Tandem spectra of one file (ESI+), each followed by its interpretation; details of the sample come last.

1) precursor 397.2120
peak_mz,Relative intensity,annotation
174.091,100,C11H12NO+
238.144,30,C13H20NO3+
226.143,28,C12H20NO3+
397.212,21,precursor
110.096,15,C7H12N+
200.107,9,C13H14NO+
367.201,9,C22H27N2O3+ (loss of CH2O)
395.196,6,
129.055,6,C6H9O3+
159.068,6,
Annotation: C23H29N2O4+; most likely C23H28N2O4 as [M+H]+. No structure assigned. RT = 1128 s.
Possible structures for C23H28N2O4 [M+H]+ (probability): Paynantheine, C=CC1CN2CCc3c([nH]c4cccc(OC)c34)C2CC1C(=COC)C(=O)OC, p=0.31; not listed, p=0.69

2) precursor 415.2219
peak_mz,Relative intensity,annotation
415.222,100,precursor
190.086,27,C11H12NO2+
413.204,24,
397.213,11,C23H29N2O4+ (loss of H2O)
395.196,9,
110.096,7,C7H12N+
226.143,6,C12H20NO3+
238.143,5,C13H20NO3+
174.091,5,C11H12NO+
191.089,5,
Annotation: 7-Hydroxymitragynine, CCC1CN2CCC3(O)C(=Nc4cccc(OC)c43)C2CC1C(=COC)C(=O)OC or a close isomer (C23H30N2O5, [M+H]+). RT = 1129 s

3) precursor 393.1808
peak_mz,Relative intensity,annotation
393.182,100,precursor
380.173,41,C22H24N2O4+•
385.175,22,
377.149,18,C22H21N2O4+ (loss of CH4)
279.149,18,C18H19N2O+
386.179,12,
212.094,11,C13H12N2O+•
149.023,10,C8H5O3+
378.156,9,C22H22N2O4+•
75.044,8,C3H7O2+
Annotation: Composition C23H25N2O4+; not identified further. RT = 1129 s

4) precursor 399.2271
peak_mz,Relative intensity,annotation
399.228,100,precursor
174.091,62,C11H12NO+
238.144,19,C13H20NO3+
226.144,16,C12H20NO3+
110.097,10,C7H12N+
175.095,7,
200.107,5,C13H14NO+
129.055,4,C6H9O3+
367.202,4,C22H27N2O3+ (loss of CH4O)
159.068,4,
Annotation: Putatively Mitragynine (C23H30N2O4, [M+H]+): CCC1CN2CCc3c([nH]c4cccc(OC)c34)C2CC1C(=COC)C(=O)OC. RT = 1130 s

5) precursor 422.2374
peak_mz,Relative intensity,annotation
173.081,100,C8H13O4+
387.201,23,C19H31O8+ (loss of H2O + NH3)
259.154,16,C13H23O5+
111.044,16,C6H7O2+
155.070,16,C8H11O3+
307.144,13,
129.055,9,C6H9O3+
101.060,9,C5H9O2+
174.084,8,
215.128,7,C11H19O4+
Annotation: C19H36NO9+; most likely C19H32O9 as [M+NH4]+. No structure assigned. RT = 1131 s

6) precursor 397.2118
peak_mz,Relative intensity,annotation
174.091,100,C11H12NO+
238.144,30,C13H20NO3+
397.212,29,precursor
226.144,28,C12H20NO3+
110.096,15,C7H12N+
367.202,8,C22H27N2O3+ (loss of CH2O)
200.107,8,C13H14NO+
129.055,6,C6H9O3+
395.197,6,
159.068,6,
Annotation: C23H29N2O4+; most likely C23H28N2O4 as [M+H]+. No structure assigned. RT = 1132 s.
Possible structures for C23H28N2O4 [M+H]+ (probability): Paynantheine, C=CC1CN2CCc3c([nH]c4cccc(OC)c34)C2CC1C(=COC)C(=O)OC, p=0.16; not listed, p=0.84

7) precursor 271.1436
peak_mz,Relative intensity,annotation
271.144,100,precursor
229.097,40,C13H13N2O2+ (loss of C3H6)
201.102,9,C12H13N2O+ (loss of C4H6O)
174.091,8,C11H12NO+ (loss of C5H7NO)
199.086,6,C12H11N2O+ (loss of C4H8O)
216.089,5,C12H12N2O2+•
230.100,5,
200.071,4,C12H10NO2+ (loss of C4H9N)
217.097,4,C12H13N2O2+ (loss of C4H6)
202.086,3,C12H12NO2+ (loss of C4H7N)
Annotation: C16H19N2O2+; most likely C16H18N2O2 as [M+H]+. No structure assigned. RT = 1132 s

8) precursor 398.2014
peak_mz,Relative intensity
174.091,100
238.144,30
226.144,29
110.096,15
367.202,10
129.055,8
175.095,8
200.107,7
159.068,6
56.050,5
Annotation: Unknown. RT = 1132 s

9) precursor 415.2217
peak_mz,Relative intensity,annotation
415.223,100,precursor
190.086,35,C11H12NO2+
413.200,34,
397.213,13,C23H29N2O4+ (loss of H2O)
226.144,8,C12H20NO3+
110.097,7,C7H12N+
395.190,7,
383.197,7,C22H27N2O4+ (loss of CH4O)
191.089,6,
174.091,5,C11H12NO+
Annotation: 7-Hydroxymitragynine, CCC1CN2CCC3(O)C(=Nc4cccc(OC)c43)C2CC1C(=COC)C(=O)OC or a close isomer (C23H30N2O5, [M+H]+). RT = 1132 s

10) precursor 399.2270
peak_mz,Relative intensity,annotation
399.228,100,precursor
174.091,55,C11H12NO+
226.144,19,C12H20NO3+
238.143,17,C13H20NO3+
110.096,10,C7H12N+
175.094,8,
367.202,5,C22H27N2O3+ (loss of CH4O)
200.107,4,C13H14NO+
129.055,4,C6H9O3+
159.068,3,
Annotation: Mitragynine, C23H30N2O4, [M+H]+, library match (level 2). SMILES CCC1CN2CCc3c([nH]c4cccc(OC)c34)C2CC1C(=COC)C(=O)OC Isomers are not excluded. RT = 1133 s

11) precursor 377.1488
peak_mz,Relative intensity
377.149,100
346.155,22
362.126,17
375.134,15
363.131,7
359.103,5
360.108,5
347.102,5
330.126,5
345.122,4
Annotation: Unassigned. RT = 1134 s

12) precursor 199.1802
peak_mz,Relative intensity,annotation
74.097,100,C4H12N+
199.180,45,precursor
100.076,33,C5H10NO+ (loss of C6H13N)
114.055,8,
83.086,5,C6H11+
72.045,5,C3H6NO+
75.100,4,
184.063,3,
117.102,3,
Annotation: C11H23N2O+; most likely C11H22N2O as [M+H]+. No structure assigned. RT = 1135 s.
Possible structures for C11H22N2O [M+H]+ (probability): 3-cyclohexyl-1,1-diethylurea, CCN(CC)C(=O)NC1CCCCC1, p=0.20; not listed, p=0.80

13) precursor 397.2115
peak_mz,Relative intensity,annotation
174.091,100,C11H12NO+
397.212,31,precursor
238.143,28,C13H20NO3+
226.143,26,C12H20NO3+
110.096,13,C7H12N+
367.201,9,C22H27N2O3+ (loss of CH2O)
200.107,8,C13H14NO+
395.196,7,
129.055,6,C6H9O3+
159.068,6,
Annotation: C23H29N2O4+; most likely C23H28N2O4 as [M+H]+. No structure assigned. RT = 1136 s.
Possible structures for C23H28N2O4 [M+H]+ (probability): Paynantheine, C=CC1CN2CCc3c([nH]c4cccc(OC)c34)C2CC1C(=COC)C(=O)OC, p=0.16; not listed, p=0.84

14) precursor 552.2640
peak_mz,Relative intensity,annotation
173.081,100,C8H13O4+
155.070,40,C8H11O3+
389.180,27,C18H29O9+
217.107,21,C10H17O5+
111.044,17,C6H7O2+
517.227,17,C24H37O12+ (loss of H2O + NH3)
550.254,14,
174.084,10,
345.155,8,C16H25O8+
552.263,6,precursor
Annotation: C24H42NO13+; most likely C24H38O13 as [M+NH4]+. No structure assigned. RT = 1137 s.
Possible structures for C24H38O13 [M+NH4]+ (probability): O=C(O)CCCCC(=O)OCCOC(=O)CCCCC(=O)OCCOC(=O)CCCCC(=O)OCCO (in silico), p=0.08; O=C(O)CCCCC(=O)OCCOCCOC(=O)CCCCC(=O)OCCOC(=O)CCCCC(=O)O (in silico), p=0.03; not listed, p=0.89

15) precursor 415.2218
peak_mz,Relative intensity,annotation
415.223,100,precursor
190.086,39,C11H12NO2+
397.212,14,C23H29N2O4+ (loss of H2O)
188.070,13,C11H10NO2+
413.203,10,
353.186,9,C21H25N2O3+ (loss of C2H6O2)
398.217,9,
226.144,8,C12H20NO3+
110.096,7,C7H12N+
174.091,7,C11H12NO+
Annotation: 7-Hydroxymitragynine, CCC1CN2CCC3(O)C(=Nc4cccc(OC)c43)C2CC1C(=COC)C(=O)OC or a close isomer (C23H30N2O5, [M+H]+). RT = 1137 s

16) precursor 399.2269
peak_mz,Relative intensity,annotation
399.228,100,precursor
174.091,55,C11H12NO+
238.144,20,C13H20NO3+
226.144,17,C12H20NO3+
110.096,9,C7H12N+
175.095,7,
367.202,6,C22H27N2O3+ (loss of CH4O)
129.055,5,C6H9O3+
200.107,5,C13H14NO+
239.148,3,
Annotation: [M+H]+ of Mitragynine (C23H30N2O4); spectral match. CCC1CN2CCc3c([nH]c4cccc(OC)c34)C2CC1C(=COC)C(=O)OC. RT = 1137 s

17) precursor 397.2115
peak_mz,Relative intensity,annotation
174.091,100,C11H12NO+
238.144,28,C13H20NO3+
397.212,28,precursor
226.144,26,C12H20NO3+
110.096,14,C7H12N+
367.201,9,C22H27N2O3+ (loss of CH2O)
200.107,8,C13H14NO+
395.197,7,
159.068,6,
129.055,6,C6H9O3+
Annotation: C23H29N2O4+; most likely C23H28N2O4 as [M+H]+. No structure assigned. RT = 1139 s.
Possible structures for C23H28N2O4 [M+H]+ (probability): Paynantheine, C=CC1CN2CCc3c([nH]c4cccc(OC)c34)C2CC1C(=COC)C(=O)OC, p=0.31; not listed, p=0.69

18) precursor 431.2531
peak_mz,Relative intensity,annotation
431.255,100,precursor
174.091,48,C11H12NO+
399.228,42,C23H31N2O4+ (loss of CH4O)
238.144,22,C13H20NO3+
226.143,13,C12H20NO3+
400.231,13,
367.200,11,C22H27N2O3+ (loss of C2H8O2)
75.044,9,C3H7O2+
110.096,8,C7H12N+
129.055,7,C6H9O3+
Annotation: C24H35N2O5+; most likely C24H34N2O5 as [M+H]+. No structure assigned. RT = 1140 s

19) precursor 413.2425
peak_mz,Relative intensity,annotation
413.244,100,precursor
190.086,54,C11H12NO2+
411.191,47,
188.071,43,C11H10NO2+
98.097,40,C6H12N+
202.086,29,C12H12NO2+
397.214,25,C23H29N2O4+ (loss of CH4)
174.091,23,C11H12NO+
160.076,21,C10H10NO+
328.154,21,C19H22NO4+ (loss of C5H11N)
Annotation: Composition C24H33N2O4+; not identified further. This ion alone may not settle the call. RT = 1140 s

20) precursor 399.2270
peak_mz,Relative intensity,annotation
399.228,100,precursor
174.091,53,C11H12NO+
238.144,16,C13H20NO3+
226.144,15,C12H20NO3+
110.097,9,C7H12N+
175.094,7,
367.202,5,C22H27N2O3+ (loss of CH4O)
129.055,4,C6H9O3+
200.108,4,C13H14NO+
159.068,3,
Annotation: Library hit: Mitragynine; C23H30N2O4; [M+H]+; CCC1CN2CCc3c([nH]c4cccc(OC)c34)C2CC1C(=COC)C(=O)OC. Possibly an in-source product of scan 18. RT = 1141 s

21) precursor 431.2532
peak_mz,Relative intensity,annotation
431.255,100,precursor
174.091,42,C11H12NO+
399.227,38,C23H31N2O4+ (loss of CH4O)
238.144,23,C13H20NO3+
226.144,13,C12H20NO3+
400.232,13,
367.201,10,C22H27N2O3+ (loss of C2H8O2)
110.096,9,C7H12N+
75.044,8,C3H7O2+
175.095,6,
Annotation: C24H35N2O5+; most likely C24H34N2O5 as [M+H]+. No structure assigned. RT = 1143 s

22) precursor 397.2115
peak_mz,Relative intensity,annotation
174.091,100,C11H12NO+
397.212,32,precursor
238.144,27,C13H20NO3+
226.143,26,C12H20NO3+
110.097,14,C7H12N+
367.202,9,C22H27N2O3+ (loss of CH2O)
200.107,9,C13H14NO+
395.197,8,
159.068,7,
129.055,5,C6H9O3+
Annotation: C23H29N2O4+; most likely C23H28N2O4 as [M+H]+. No structure assigned. RT = 1143 s.
Possible structures for C23H28N2O4 [M+H]+ (probability): Paynantheine, C=CC1CN2CCc3c([nH]c4cccc(OC)c34)C2CC1C(=COC)C(=O)OC, p=0.31; not listed, p=0.69

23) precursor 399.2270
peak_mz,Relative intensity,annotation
399.228,100,precursor
174.091,56,C11H12NO+
238.144,17,C13H20NO3+
226.144,16,C12H20NO3+
110.096,8,C7H12N+
175.095,7,
200.107,5,C13H14NO+
367.201,5,C22H27N2O3+ (loss of CH4O)
129.055,5,C6H9O3+
159.068,3,
Annotation: Mitragynine, C23H30N2O4, [M+H]+, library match (level 2). SMILES c12c(OC)cccc1[nH]c1c2CCN2CC(CC)C(C(=COC)C(=O)OC)CC12 Co-elutes with scan 21, which gives this ion as a fragment: possibly formed in the source. RT = 1145 s

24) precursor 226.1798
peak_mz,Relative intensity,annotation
226.180,100,precursor
180.175,52,C12H22N+ (loss of CH2O2)
163.148,26,C12H19+ (loss of CH5NO2)
83.086,25,C6H11+
95.086,24,C7H11+
81.070,23,C6H9+
110.097,18,C7H12N+
107.086,16,C8H11+
97.101,15,C7H13+
121.101,14,C9H13+
Annotation: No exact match. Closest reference: FA 13:1;O2 ([M+H-H2O]+ 227.1642), shifted by -0.9840 (+HN -O). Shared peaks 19, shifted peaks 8. Ion formula C13H24NO2+. The link is tentative. RT = 1146 s

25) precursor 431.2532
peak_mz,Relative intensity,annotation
431.257,100,precursor
174.091,58,C11H12NO+
399.228,30,C23H31N2O4+ (loss of CH4O)
238.144,18,C13H20NO3+
110.097,17,C7H12N+
226.144,14,C12H20NO3+
75.044,12,C3H7O2+
400.231,9,
175.094,8,
255.149,8,C16H19N2O+
Annotation: C24H35N2O5+; most likely C24H34N2O5 as [M+H]+. No structure assigned. RT = 1146 s

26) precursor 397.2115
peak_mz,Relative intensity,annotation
174.091,100,C11H12NO+
397.212,33,precursor
226.144,27,C12H20NO3+
238.144,26,C13H20NO3+
110.096,14,C7H12N+
367.201,11,C22H27N2O3+ (loss of CH2O)
200.107,9,C13H14NO+
395.197,9,
75.044,7,C3H7O2+
129.055,7,C6H9O3+
Annotation: C23H29N2O4+; most likely C23H28N2O4 as [M+H]+. No structure assigned. RT = 1147 s.
Possible structures for C23H28N2O4 [M+H]+ (probability): Paynantheine, C=CC1CN2CCc3c([nH]c4cccc(OC)c34)C2CC1C(=COC)C(=O)OC, p=0.31; not listed, p=0.69

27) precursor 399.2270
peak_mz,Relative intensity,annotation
399.228,100,precursor
174.091,57,C11H12NO+
238.144,18,C13H20NO3+
226.143,17,C12H20NO3+
110.097,8,C7H12N+
175.094,8,
367.201,6,C22H27N2O3+ (loss of CH4O)
159.068,4,
200.107,4,C13H14NO+
129.054,4,C6H9O3+
Annotation: Level 2: Mitragynine | C23H30N2O4 | [M+H]+ | CCC1CN2CCc3c([nH]c4cccc(OC)c34)C2CC1C(=COC)C(=O)OC Possibly an in-source product of scan 25. RT = 1148 s

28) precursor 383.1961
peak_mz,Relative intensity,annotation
383.197,100,precursor
367.165,16,C21H23N2O4+ (loss of CH4)
368.170,7,
292.157,6,C19H20N2O+•
323.139,5,C19H19N2O3+ (loss of C3H8O)
381.181,5,
365.149,4,
263.118,4,C17H15N2O+
323.176,4,C20H23N2O2+ (loss of C2H4O2)
307.108,2,
Annotation: Composition C22H27N2O4+; not identified further. May be an in-source fragment. RT = 1149 s

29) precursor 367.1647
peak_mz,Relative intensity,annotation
307.144,100,C19H19N2O2+ (loss of C2H4O2)
367.164,90,precursor
335.139,59,C20H19N2O3+ (loss of CH4O)
308.147,25,
336.142,15,
292.119,6,
291.112,6,C18H15N2O2+ (loss of C3H8O2)
305.127,3,
Annotation: Composition C21H23N2O4+; not identified further. May be an in-source fragment. RT = 1152 s

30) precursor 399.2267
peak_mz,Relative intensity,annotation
399.228,100,precursor
174.091,50,C11H12NO+
238.144,18,C13H20NO3+
226.144,17,C12H20NO3+
110.097,9,C7H12N+
366.158,6,
175.095,6,
367.202,5,C22H27N2O3+ (loss of CH4O)
397.211,5,
334.130,5,
Annotation: Neutral formula C23H30N2O4 ([M+H]+); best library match Mitragynine, SMILES CCC1CN2CCc3c([nH]c4cccc(OC)c34)C2CC1C(=COC)C(=O)OC. RT = 1152 s

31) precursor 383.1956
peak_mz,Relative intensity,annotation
383.196,100,precursor
367.165,19,C21H23N2O4+ (loss of CH4)
368.170,7,
263.118,4,C17H15N2O+
292.156,3,C19H20N2O+•
365.149,3,
323.176,2,C20H23N2O2+ (loss of C2H4O2)
307.107,2,
351.170,1,C21H23N2O3+ (loss of CH4O)
369.174,1,
Annotation: C22H27N2O4+; most likely C22H26N2O4 as [M+H]+. No structure assigned. RT = 1153 s

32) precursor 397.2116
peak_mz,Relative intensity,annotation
174.091,100,C11H12NO+
226.143,33,C12H20NO3+
238.143,32,C13H20NO3+
110.096,19,C7H12N+
367.201,11,C22H27N2O3+ (loss of CH2O)
328.154,9,C19H22NO4+ (loss of C4H7N)
129.054,8,C6H9O3+
200.107,7,C13H14NO+
159.068,6,
168.102,5,C9H14NO2+
Annotation: Composition C23H29N2O4+; not identified further. May be an in-source fragment. RT = 1155 s

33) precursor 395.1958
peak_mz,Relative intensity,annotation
395.196,100,precursor
255.149,73,C16H19N2O+
227.118,57,C14H15N2O+
381.180,50,C22H25N2O4+ (loss of CH2)
281.165,49,C18H21N2O+
200.107,20,C13H14NO+
174.091,14,C11H12NO+
382.188,10,C22H26N2O4+•
279.149,9,C18H19N2O+
380.172,9,C22H24N2O4+•
Annotation: Composition C23H27N2O4+; not identified further. RT = 1155 s.
Possible structures (probability): C=CC1CN2CCC3=c4c(OC)cccc4=NC3=C2CC1C(=COC)C(=O)OC as [M+H]+, p=0.16; C=CC1C[N+]2([O-])CCc3c([nH]c4cccc(OC)c34)C2CC1C(=COC)C(=O)OC as [M+H-H2O]+, p=0.09; not listed, p=0.75

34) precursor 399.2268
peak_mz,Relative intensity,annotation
399.228,100,precursor
174.091,56,C11H12NO+
226.144,16,C12H20NO3+
238.144,14,C13H20NO3+
110.097,10,C7H12N+
175.095,7,
159.068,6,C10H9NO+•
367.202,5,C22H27N2O3+ (loss of CH4O)
129.055,5,C6H9O3+
328.154,4,C19H22NO4+ (loss of C4H9N)
Annotation: Mitragynine, C23H30N2O4, [M+H]+, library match (level 2). SMILES c1ccc(OC)c2c3c([nH]c12)C1CC(C(=COC)C(=O)OC)C(CC)CN1CC3. RT = 1156 s

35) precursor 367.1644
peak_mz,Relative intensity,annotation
307.144,100,C19H19N2O2+ (loss of C2H4O2)
367.164,82,precursor
335.139,55,C20H19N2O3+ (loss of CH4O)
308.147,23,
336.143,12,
291.114,9,C18H15N2O2+ (loss of C3H8O2)
197.107,9,C13H13N2+
334.130,8,
292.118,6,
251.155,5,C17H19N2+
Annotation: Composition C21H23N2O4+; not identified further. May be an in-source fragment. RT = 1156 s

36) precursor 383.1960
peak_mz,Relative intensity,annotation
383.196,100,precursor
367.165,19,C21H23N2O4+ (loss of CH4)
368.170,7,
292.157,4,C19H20N2O+•
263.118,4,C17H15N2O+
323.173,2,
307.108,2,
351.169,2,C21H23N2O3+ (loss of CH4O)
264.121,1,
369.173,1,
Annotation: Composition C22H27N2O4+; not identified further. May be an in-source fragment. RT = 1156 s

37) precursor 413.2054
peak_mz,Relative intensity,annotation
214.110,100,C13H14N2O+•
190.086,84,C11H12NO2+
383.196,45,C22H27N2O4+ (loss of CH2O)
174.091,38,C11H12NO+
397.212,38,
110.096,25,C7H12N+
269.164,23,C17H21N2O+
226.143,13,C12H20NO3+
175.062,10,
98.097,10,C6H12N+
Annotation: C23H29N2O5+; most likely C23H28N2O5 as [M+H]+. No structure assigned. RT = 1157 s

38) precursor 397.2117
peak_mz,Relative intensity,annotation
174.091,100,C11H12NO+
226.143,32,C12H20NO3+
238.143,30,C13H20NO3+
110.096,18,C7H12N+
367.201,10,C22H27N2O3+ (loss of CH2O)
129.054,8,C6H9O3+
328.154,8,C19H22NO4+ (loss of C4H7N)
200.107,7,C13H14NO+
159.068,6,
84.081,5,C5H10N+
Annotation: Composition C23H29N2O4+; not identified further. May be an in-source fragment. RT = 1159 s

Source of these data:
Species: Mitragyna speciosa
Mass spectrometer: Q Exactive Plus
Strain: red vein
Method: positive mode, Q Exactive Plus
Material: leaf
Project: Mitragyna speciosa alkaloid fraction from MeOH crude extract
